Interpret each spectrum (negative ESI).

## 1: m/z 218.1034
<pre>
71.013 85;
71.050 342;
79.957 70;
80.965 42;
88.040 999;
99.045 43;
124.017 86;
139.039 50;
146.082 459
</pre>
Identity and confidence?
Neutral formula C9H17NO5 ([M-H]-); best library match pantothenic acid, SMILES CC(C)(CO)C(O)C(=O)NCCC(=O)O. Belongs to Organic oxygen compounds / Organooxygen compounds. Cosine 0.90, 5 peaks.
Peak formulas, by exact mass: 71.013 = C3H3O2-; 71.050 = C4H7O- (*C(C)(C)CO); 88.040 = C3H6NO2-; 99.045 = C5H7O2-; 146.082 = C6H12NO3- (*NC(=O)C(O)C(C)(C)CO)

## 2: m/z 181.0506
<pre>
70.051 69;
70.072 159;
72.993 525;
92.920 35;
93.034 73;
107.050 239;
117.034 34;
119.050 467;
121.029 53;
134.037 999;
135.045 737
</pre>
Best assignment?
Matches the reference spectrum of Hydroxyphenyllactic acid. Formula C9H10O4, ion [M-H]-, structure O=C(O)C(O)Cc1ccc(O)cc1. Compound class: Phenylpropanoids and polyketides / Phenylpropanoic acids. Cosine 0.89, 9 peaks.
Peak formulas, by exact mass: 72.993 = C2HO3-; 93.034 = C6H5O- (*c1ccc(O)cc1); 107.050 = C7H7O- (*Cc1ccc(O)cc1); 117.034 = C8H5O-; 119.050 = C8H7O-; 134.037 = C8H6O2-•; 135.045 = C8H7O2-

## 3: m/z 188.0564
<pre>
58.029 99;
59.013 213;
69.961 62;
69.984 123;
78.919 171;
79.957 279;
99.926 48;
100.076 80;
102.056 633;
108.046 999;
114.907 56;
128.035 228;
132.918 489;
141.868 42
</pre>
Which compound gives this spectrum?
Composition C7H10NO5-; not identified further.
Peak formulas, by exact mass: 58.029 = C2H4NO-; 59.013 = C2H3O2-; 100.076 = C5H10NO-; 102.056 = C4H8NO2-; 108.046 = C6H6NO-; 128.035 = C5H6NO3-

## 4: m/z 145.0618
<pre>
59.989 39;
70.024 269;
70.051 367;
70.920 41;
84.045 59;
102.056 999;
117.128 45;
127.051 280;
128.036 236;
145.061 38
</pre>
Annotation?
Likely formula C5H10N2O3 ([M-H]-, ion C5H9N2O3-). Class: Carboxylic acids and derivatives.
Peak formulas, by exact mass: 84.045 = C4H6NO-; 102.056 = C4H8NO2-; 127.051 = C5H7N2O2-; 128.036 = C5H6NO3-; 145.061 = C5H9N2O3- (precursor)
Possible structures for C5H10N2O3 [M-H]- (probability): 46% Glutamine, NC(=O)CCC(N)C(=O)O; 54% something else

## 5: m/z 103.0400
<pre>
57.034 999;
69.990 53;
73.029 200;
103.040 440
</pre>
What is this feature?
Composition C4H7O3-; not identified further.
Peak formulas, by exact mass: 57.034 = C3H5O-; 73.029 = C3H5O2-; 103.040 = C4H7O3- (precursor)

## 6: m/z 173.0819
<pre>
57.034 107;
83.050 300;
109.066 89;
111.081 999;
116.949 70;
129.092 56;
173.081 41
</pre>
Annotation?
Level 2: Suberic acid | C8H14O4 | [M-H]- | O=C(O)CCCCCCC(=O)O Shorthand FA 8:1;O2. The isomer Diethyl succinate (CCOC(=O)CCC(=O)OCC) fits about as well. Belongs to Lipids and lipid-like molecules / Fatty Acyls. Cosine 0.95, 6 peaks.
Peak formulas, by exact mass: 57.034 = C3H5O-; 83.050 = C5H7O-; 109.066 = C7H9O-; 111.081 = C7H11O-; 129.092 = C7H13O2-; 173.081 = C8H13O4- (precursor)

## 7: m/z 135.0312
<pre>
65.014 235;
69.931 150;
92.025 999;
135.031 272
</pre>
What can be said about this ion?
Likely formula C5H4N4O ([M-H]-, ion C5H3N4O-).
Peak formulas, by exact mass: 65.014 = C3HN2-; 92.025 = C4H2N3-; 135.031 = C5H3N4O- (precursor)
Possible structures for C5H4N4O [M-H]- (probability): 27% Hypoxanthine, Oc1ncnc2nc[nH]c12; 73% something else

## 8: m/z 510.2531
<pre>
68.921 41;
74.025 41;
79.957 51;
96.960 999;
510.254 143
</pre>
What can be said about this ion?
Likely formula C26H41NO7S ([M-H]-, ion C26H40NO7S-). Class: Steroids and steroid derivatives.
Peak formulas, by exact mass: 74.025 = C2H4NO2-; 96.960 = HO4S-; 510.254 = C26H40NO7S- (precursor)
Possible structures for C26H41NO7S [M-H]- (probability): 49% CC(CCC(=O)NCC(=O)O)C1CCC2C3CC=C4CC(OS(=O)(=O)O)CCC4(C)C3CCC12C; 51% something else

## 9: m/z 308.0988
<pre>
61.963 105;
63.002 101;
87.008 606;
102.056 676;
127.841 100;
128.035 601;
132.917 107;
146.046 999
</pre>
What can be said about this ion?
Likely formula C11H19NO9 ([M-H]-, ion C11H18NO9-).
Peak formulas, by exact mass: 87.008 = C3H3O3-; 102.056 = C4H8NO2-; 128.035 = C5H6NO3-; 146.046 = C5H8NO4-
Possible structures for C11H19NO9 [M-H]- (probability): 30% N-acetylneuraminate, CC(=O)NC1C(O)CC(O)(C(=O)O)OC1C(O)C(O)CO; 15% Aceneuramic acid, CC(=O)NC(C(O)CC(=O)C(=O)O)C(O)C(O)C(O)CO; 9% 3-acetyl-5-amino-4,6,7,8,9-pentahydroxy-2-oxononanoic acid, CC(=O)C(C(=O)C(=O)O)C(O)C(N)C(O)C(O)C(O)CO; 6% NC(CCC(=O)O)C(=O)OC(C=O)C(O)C(O)C(O)CO; 40% something else

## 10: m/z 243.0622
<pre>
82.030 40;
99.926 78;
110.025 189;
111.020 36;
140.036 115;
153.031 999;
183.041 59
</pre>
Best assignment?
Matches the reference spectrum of Pseudouridine. Formula C9H12N2O6, ion [M-H]-, structure OCC1OC(c2cnc(O)nc2O)C(O)C1O. Compound class: Nucleoside and nucleotide analogues. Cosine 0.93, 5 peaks.
Peak formulas, by exact mass: 110.025 = C5H4NO2-; 111.020 = C4H3N2O2- (*c1cnc(O)nc1O); 140.036 = C6H6NO3-; 153.031 = C6H5N2O3-; 183.041 = C7H7N2O4-

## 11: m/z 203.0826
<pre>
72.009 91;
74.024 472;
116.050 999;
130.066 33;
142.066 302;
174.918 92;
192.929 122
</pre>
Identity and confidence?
C11H12N2O2, seen as [M-H]-. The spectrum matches Tryptophan, NC(Cc1c[nH]c2ccccc12)C(=O)O (MSI level 2). (Organoheterocyclic compounds > Indoles and derivatives). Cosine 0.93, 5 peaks.
Peak formulas, by exact mass: 72.009 = C2H2NO2-; 74.024 = C2H4NO2- glycinate; 116.050 = C8H6N- (*c1c[nH]c2ccccc12); 130.066 = C9H8N- (*Cc1c[nH]c2ccccc12); 142.066 = C10H8N-

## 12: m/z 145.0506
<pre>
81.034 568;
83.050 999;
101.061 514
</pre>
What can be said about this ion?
Composition C6H9O4-; not identified further. Class: Fatty Acyls.
Peak formulas, by exact mass: 81.034 = C5H5O-; 83.050 = C5H7O-; 101.061 = C5H9O2-

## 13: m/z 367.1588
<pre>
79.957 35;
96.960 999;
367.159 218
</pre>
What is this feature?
Likely formula C19H28O5S ([M-H]-, ion C19H27O5S-). Class: Steroids and steroid derivatives.
Peak formulas, by exact mass: 96.960 = HO4S-; 367.159 = C19H27O5S- (precursor)
Possible structures for C19H28O5S [M-H]- (probability): 44% dehydroepiandrosterone sulfate, CC12CCC3C(CC=C4CC(OS(=O)(=O)O)CCC43C)C1CCC2=O; 11% CC1CC2C(CC=C3CC(OS(=O)(=O)O)CCC32C)C2CCC(=O)C12; 5% CC12CCC3C(CCC4CC(OS(=O)(=O)O)=CCC43C)C1CCC2=O; 40% something else

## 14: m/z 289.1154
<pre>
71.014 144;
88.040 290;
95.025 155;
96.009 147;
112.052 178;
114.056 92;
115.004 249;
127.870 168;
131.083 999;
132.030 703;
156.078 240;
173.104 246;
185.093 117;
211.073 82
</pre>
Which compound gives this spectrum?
Composition C10H17N4O6-; not identified further. Class: Carboxylic acids and derivatives.
Peak formulas, by exact mass: 71.014 = C3H3O2-; 88.040 = C3H6NO2-; 95.025 = C4H3N2O-; 96.009 = C4H2NO2-; 112.052 = C4H6N3O-; 114.056 = C5H8NO2-; 115.004 = C4H3O4-; 131.083 = C5H11N2O2-; 132.030 = C4H6NO4-; 156.078 = C6H10N3O2-; 173.104 = C6H13N4O2-; 185.093 = C8H13N2O3-; 211.073 = C9H11N2O4-

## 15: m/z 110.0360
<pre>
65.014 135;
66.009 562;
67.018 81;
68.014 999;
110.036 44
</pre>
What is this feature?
Likely formula C4H5N3O ([M-H]-, ion C4H4N3O-).
Peak formulas, by exact mass: 65.014 = C3HN2-; 68.014 = C3H2NO-; 110.036 = C4H4N3O- (precursor)

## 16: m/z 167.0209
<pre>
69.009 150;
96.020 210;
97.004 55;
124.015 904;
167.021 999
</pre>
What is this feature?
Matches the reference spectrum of Uric acid. Formula C5H4N4O3, ion [M-H]-, structure O=c1[nH]c(=O)c2[nH]c(=O)[nH]c2[nH]1. No standard was run, so an isomer is possible. Belongs to Organoheterocyclic compounds > Imidazopyrimidines.
Peak formulas, by exact mass: 69.009 = C2HN2O-; 96.020 = C3H2N3O-; 97.004 = C3HN2O2-; 124.015 = C4H2N3O2-; 167.021 = C5H3N4O3- (precursor)

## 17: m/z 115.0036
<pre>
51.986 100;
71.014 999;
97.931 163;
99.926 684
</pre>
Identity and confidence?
Likely formula C4H4O4 ([M-H]-, ion C4H3O4-).
Peak formulas, by exact mass: 71.014 = C3H3O2-
Possible structures for C4H4O4 [M-H]- (probability): 37% Fumaric acid, O=C(O)C=CC(=O)O; 7% 3-hydroxy-4-oxobut-2-enoic acid, O=CC(O)=CC(=O)O; 56% something else

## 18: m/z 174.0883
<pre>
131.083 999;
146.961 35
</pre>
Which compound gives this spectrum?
Likely formula C6H13N3O3 ([M-H]-, ion C6H12N3O3-). Class: Carboxylic acids and derivatives.
Peak formulas, by exact mass: 131.083 = C5H11N2O2-
Possible structures for C6H13N3O3 [M-H]- (probability): 14% Citrulline, NC(=O)NCCCC(N)C(=O)O; 4% 5-amino-2-(carbamoylamino)pentanoic acid, NCCCC(NC(N)=O)C(=O)O; 82% something else

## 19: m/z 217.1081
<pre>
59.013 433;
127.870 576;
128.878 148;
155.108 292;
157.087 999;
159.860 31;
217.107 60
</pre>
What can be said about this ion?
Composition C10H17O5-; not identified further.
Peak formulas, by exact mass: 59.013 = C2H3O2-; 155.108 = C9H15O2-; 157.087 = C8H13O3-; 217.107 = C10H17O5- (precursor)

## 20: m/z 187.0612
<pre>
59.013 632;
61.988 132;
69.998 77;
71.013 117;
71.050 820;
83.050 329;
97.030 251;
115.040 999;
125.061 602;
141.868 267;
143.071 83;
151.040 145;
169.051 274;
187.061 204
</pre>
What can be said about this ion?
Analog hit: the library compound | CCOC(=O)CCC(=O)C(=O)OCC | [M-H]- | delta -14.0157 | -CH2. Ion C8H11O5-, neutral C8H12O5. The link is tentative. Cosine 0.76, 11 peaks.
Peak formulas, by exact mass: 59.013 = C2H3O2-; 71.013 = C3H3O2-; 71.050 = C4H7O-; 83.050 = C5H7O-; 97.030 = C5H5O2-; 115.040 = C5H7O3-; 125.061 = C7H9O2-; 143.071 = C7H11O3-; 151.040 = C8H7O3-; 169.051 = C8H9O4-; 187.061 = C8H11O5- (precursor)

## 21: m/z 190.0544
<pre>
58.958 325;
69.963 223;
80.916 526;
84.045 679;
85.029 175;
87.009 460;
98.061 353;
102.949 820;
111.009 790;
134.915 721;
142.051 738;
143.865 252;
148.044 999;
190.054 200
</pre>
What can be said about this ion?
Likely formula C7H13NO3S ([M-H]-, ion C7H12NO3S-). Class: Carboxylic acids and derivatives.
Peak formulas, by exact mass: 84.045 = C4H6NO-; 85.029 = C4H5O2-; 87.009 = C3H3O3-; 98.061 = C5H8NO-; 111.009 = C5H3O3-; 142.051 = C6H8NO3-; 148.044 = C5H10NO2S-; 190.054 = C7H12NO3S- (precursor)
Possible structures for C7H13NO3S [M-H]- (probability): 38% N-acetyl-dl-methionine, CSCCC(NC(C)=O)C(=O)O; 21% N-Acetyl-dl-penicillamine, CC(=O)NC(C(=O)O)C(C)(C)S; 41% something else

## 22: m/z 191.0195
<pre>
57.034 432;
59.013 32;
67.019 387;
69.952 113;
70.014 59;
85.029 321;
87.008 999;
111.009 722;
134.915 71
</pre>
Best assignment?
Level 2: Citric acid | C6H8O7 | [M-H]- | O=C(O)CC(O)(CC(=O)O)C(=O)O. Belongs to Organic acids and derivatives > Carboxylic acids and derivatives. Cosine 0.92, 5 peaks.
Peak formulas, by exact mass: 57.034 = C3H5O-; 67.019 = C4H3O-; 85.029 = C4H5O2-; 87.008 = C3H3O3-; 111.009 = C5H3O3-

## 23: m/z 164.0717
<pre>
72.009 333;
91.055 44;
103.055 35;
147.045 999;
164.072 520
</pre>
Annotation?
Phenylalanine, NC(Cc1ccccc1)C(=O)O; C9H11NO2, [M-H]-. No standard was run. Class: Carboxylic acids and derivatives.
Peak formulas, by exact mass: 72.009 = C2H2NO2-; 91.055 = C7H7- (*Cc1ccccc1); 147.045 = C9H7O2-; 164.072 = C9H10NO2- (precursor)
Possible structures for C9H11NO2 [M-H]- (probability): 97% Phenylalanine, NC(Cc1ccccc1)C(=O)O; 3% something else

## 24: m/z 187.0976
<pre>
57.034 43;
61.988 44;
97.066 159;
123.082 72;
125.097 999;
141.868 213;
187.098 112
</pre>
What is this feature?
Likely formula C9H16O4 ([M-H]-, ion C9H15O4-).
Peak formulas, by exact mass: 57.034 = C3H5O-; 97.066 = C6H9O-; 123.082 = C8H11O-; 125.097 = C8H13O-; 187.098 = C9H15O4- (precursor)
Possible structures for C9H16O4 [M-H]- (probability): 29% Azelaic acid, O=C(O)CCCCCCCC(=O)O; 71% something else

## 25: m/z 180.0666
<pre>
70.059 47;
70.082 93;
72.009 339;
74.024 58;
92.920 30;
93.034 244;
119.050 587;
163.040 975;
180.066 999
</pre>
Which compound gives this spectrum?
[M-H]- of Tyrosine (C9H11NO3); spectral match. c1cc(O)ccc1CC(N)C(=O)O No standard was run, so an isomer is possible. Class: Carboxylic acids and derivatives. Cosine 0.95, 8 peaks.
Peak formulas, by exact mass: 72.009 = C2H2NO2-; 74.024 = C2H4NO2- glycinate; 93.034 = C6H5O- (*c1ccc(O)cc1); 119.050 = C8H7O-; 163.040 = C9H7O3-; 180.066 = C9H10NO3- (precursor)
